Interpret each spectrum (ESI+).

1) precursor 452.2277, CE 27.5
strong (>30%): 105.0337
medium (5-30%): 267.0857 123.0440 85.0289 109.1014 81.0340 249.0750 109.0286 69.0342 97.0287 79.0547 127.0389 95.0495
C23H34NO8+; most likely C23H30O8 as [M+NH4]+. No structure assigned. Class: Prenol lipids. Estimated probability 0.99.
Peak formulas, by exact mass: 69.0342 C4H5O+; 79.0547 C6H7+; 81.0340 C5H5O+; 85.0289 C4H5O2+; 95.0495 C6H7O+; 97.0287 C5H5O2+; 105.0337 C7H5O+; 109.0286 C6H5O2+; 109.1014 C8H13+; 123.0440 C7H7O2+; 127.0389 C6H7O3+; 267.0857 C13H15O6+

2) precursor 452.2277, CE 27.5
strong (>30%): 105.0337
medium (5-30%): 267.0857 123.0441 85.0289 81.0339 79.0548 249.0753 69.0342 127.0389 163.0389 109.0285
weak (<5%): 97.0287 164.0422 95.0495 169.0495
C23H34NO8+; most likely C23H30O8 as [M+NH4]+. No structure assigned. Class: Prenol lipids. Estimated probability 0.99.
Peak formulas, by exact mass: 69.0342 C4H5O+; 79.0548 C6H7+; 81.0339 C5H5O+; 85.0289 C4H5O2+; 95.0495 C6H7O+; 97.0287 C5H5O2+; 105.0337 C7H5O+; 109.0285 C6H5O2+; 123.0441 C7H7O2+; 127.0389 C6H7O3+; 163.0389 C9H7O3+; 169.0495 C8H9O4+; 249.0753 C13H13O5+; 267.0857 C13H15O6+

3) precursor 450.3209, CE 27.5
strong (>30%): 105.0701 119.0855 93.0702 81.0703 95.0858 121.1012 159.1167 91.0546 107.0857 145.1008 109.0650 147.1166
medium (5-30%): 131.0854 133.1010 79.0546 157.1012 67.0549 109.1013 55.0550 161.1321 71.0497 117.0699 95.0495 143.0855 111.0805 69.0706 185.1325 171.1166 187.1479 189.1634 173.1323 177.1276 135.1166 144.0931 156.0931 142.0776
C26H44NO5+; most likely C26H40O5 as [M+NH4]+. No structure assigned. Estimated probability 0.95.
Peak formulas, by exact mass: 55.0550 C4H7+; 67.0549 C5H7+; 69.0706 C5H9+; 71.0497 C4H7O+; 79.0546 C6H7+; 81.0703 C6H9+; 91.0546 C7H7+; 93.0702 C7H9+; 95.0495 C6H7O+; 95.0858 C7H11+; 105.0701 C8H9+; 107.0857 C8H11+; 109.0650 C7H9O+; 109.1013 C8H13+; 111.0805 C7H11O+; 117.0699 C9H9+; 119.0855 C9H11+; 121.1012 C9H13+; 131.0854 C10H11+; 133.1010 C10H13+; 135.1166 C10H15+; 143.0855 C11H11+; 145.1008 C11H13+; 147.1166 C11H15+; 157.1012 C12H13+; 159.1167 C12H15+; 161.1321 C12H17+; 171.1166 C13H15+; 173.1323 C13H17+; 177.1276 C12H17O+; 185.1325 C14H17+; 187.1479 C14H19+; 189.1634 C14H21+

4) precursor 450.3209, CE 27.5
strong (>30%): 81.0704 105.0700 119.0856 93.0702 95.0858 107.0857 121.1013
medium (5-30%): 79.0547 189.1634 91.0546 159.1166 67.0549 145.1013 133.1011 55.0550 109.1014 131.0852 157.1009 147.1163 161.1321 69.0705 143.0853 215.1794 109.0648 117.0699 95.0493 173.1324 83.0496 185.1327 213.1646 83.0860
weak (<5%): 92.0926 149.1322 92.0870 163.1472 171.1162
C26H44NO5+; most likely C26H40O5 as [M+NH4]+. No structure assigned. Estimated probability 0.96.
Peak formulas, by exact mass: 55.0550 C4H7+; 67.0549 C5H7+; 69.0705 C5H9+; 79.0547 C6H7+; 81.0704 C6H9+; 83.0496 C5H7O+; 83.0860 C6H11+; 91.0546 C7H7+; 93.0702 C7H9+; 95.0493 C6H7O+; 95.0858 C7H11+; 105.0700 C8H9+; 107.0857 C8H11+; 109.0648 C7H9O+; 109.1014 C8H13+; 117.0699 C9H9+; 119.0856 C9H11+; 121.1013 C9H13+; 131.0852 C10H11+; 133.1011 C10H13+; 143.0853 C11H11+; 145.1013 C11H13+; 147.1163 C11H15+; 149.1322 C11H17+; 157.1009 C12H13+; 159.1166 C12H15+; 161.1321 C12H17+; 171.1162 C13H15+; 173.1324 C13H17+; 185.1327 C14H17+; 189.1634 C14H21+; 213.1646 C16H21+; 215.1794 C16H23+

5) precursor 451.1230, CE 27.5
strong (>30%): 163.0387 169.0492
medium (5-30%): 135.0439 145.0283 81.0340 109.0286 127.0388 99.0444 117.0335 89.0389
Composition C21H23O11+; not identified further. Estimated probability 0.98.
Peak formulas, by exact mass: 81.0340 C5H5O+; 89.0389 C7H5+; 99.0444 C5H7O2+; 109.0286 C6H5O2+; 117.0335 C8H5O+; 127.0388 C6H7O3+; 135.0439 C8H7O2+; 145.0283 C9H5O2+; 163.0387 C9H7O3+; 169.0492 C8H9O4+

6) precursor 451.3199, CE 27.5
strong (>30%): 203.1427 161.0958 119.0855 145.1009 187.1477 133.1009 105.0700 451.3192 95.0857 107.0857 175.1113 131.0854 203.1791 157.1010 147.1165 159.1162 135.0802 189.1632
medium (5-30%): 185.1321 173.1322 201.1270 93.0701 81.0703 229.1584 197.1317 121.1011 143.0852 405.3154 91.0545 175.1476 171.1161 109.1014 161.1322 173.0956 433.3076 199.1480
Composition C30H43O3+; not identified further. Estimated probability 0.99.
Peak formulas, by exact mass: 81.0703 C6H9+; 91.0545 C7H7+; 93.0701 C7H9+; 95.0857 C7H11+; 105.0700 C8H9+; 107.0857 C8H11+; 109.1014 C8H13+; 119.0855 C9H11+; 121.1011 C9H13+; 131.0854 C10H11+; 133.1009 C10H13+; 135.0802 C9H11O+; 143.0852 C11H11+; 145.1009 C11H13+; 147.1165 C11H15+; 157.1010 C12H13+; 159.1162 C12H15+; 161.0958 C11H13O+; 161.1322 C12H17+; 171.1161 C13H15+; 173.0956 C12H13O+; 173.1322 C13H17+; 175.1113 C12H15O+; 175.1476 C13H19+; 185.1321 C14H17+; 187.1477 C14H19+; 189.1632 C14H21+; 197.1317 C15H17+; 199.1480 C15H19+; 201.1270 C14H17O+; 203.1427 C14H19O+; 203.1791 C15H23+; 229.1584 C16H21O+; 405.3154 C29H41O+; 451.3192 C30H43O3+ (precursor)

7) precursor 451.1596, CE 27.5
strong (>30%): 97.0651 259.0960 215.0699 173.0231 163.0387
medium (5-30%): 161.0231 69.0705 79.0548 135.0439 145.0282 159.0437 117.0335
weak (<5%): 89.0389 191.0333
Best ion formula, uncertain: C22H27O10+. Estimated probability 0.82.
Peak formulas, by exact mass: 69.0705 C5H9+; 79.0548 C6H7+; 89.0389 C7H5+; 97.0651 C6H9O+; 117.0335 C8H5O+; 135.0439 C8H7O2+; 145.0282 C9H5O2+; 159.0437 C10H7O2+; 161.0231 C9H5O3+; 163.0387 C9H7O3+; 191.0333 C10H7O4+; 215.0699 C13H11O3+; 259.0960 C15H15O4+

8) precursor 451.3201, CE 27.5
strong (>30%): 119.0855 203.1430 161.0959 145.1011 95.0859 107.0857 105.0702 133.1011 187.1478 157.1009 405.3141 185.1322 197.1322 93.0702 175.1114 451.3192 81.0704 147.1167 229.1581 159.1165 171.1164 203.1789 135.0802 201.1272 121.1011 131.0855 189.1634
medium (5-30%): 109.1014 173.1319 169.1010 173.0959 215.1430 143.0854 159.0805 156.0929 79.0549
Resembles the [M+H-H2O]+ spectrum of enoxolone (CC1(C(=O)O)CCC2(C)CCC3(C)C(=CC(=O)C4C5(C)CCC(O)C(C)(C)C5CCC43C)C2C1, m/z 453.3363); the precursor differs by -H2. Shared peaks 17, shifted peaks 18. That gives C30H43O3+. The formula is firmer than the structure. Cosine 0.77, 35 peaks.
Peak formulas, by exact mass: 79.0549 C6H7+; 81.0704 C6H9+; 93.0702 C7H9+; 95.0859 C7H11+; 105.0702 C8H9+; 107.0857 C8H11+; 109.1014 C8H13+; 119.0855 C9H11+; 121.1011 C9H13+; 131.0855 C10H11+; 133.1011 C10H13+; 135.0802 C9H11O+; 143.0854 C11H11+; 145.1011 C11H13+; 147.1167 C11H15+; 157.1009 C12H13+; 159.0805 C11H11O+; 159.1165 C12H15+; 161.0959 C11H13O+; 169.1010 C13H13+; 171.1164 C13H15+; 173.0959 C12H13O+; 173.1319 C13H17+; 175.1114 C12H15O+; 185.1322 C14H17+; 187.1478 C14H19+; 189.1634 C14H21+; 197.1322 C15H17+; 215.1430 C15H19O+; 405.3141 C29H41O+; 451.3192 C30H43O3+ (precursor)

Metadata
Source given for the study: Prunus persica
MS platform: Q Exactive
Project: Reference metabolome of Prunus persica, several tissues, redundant spectra removed
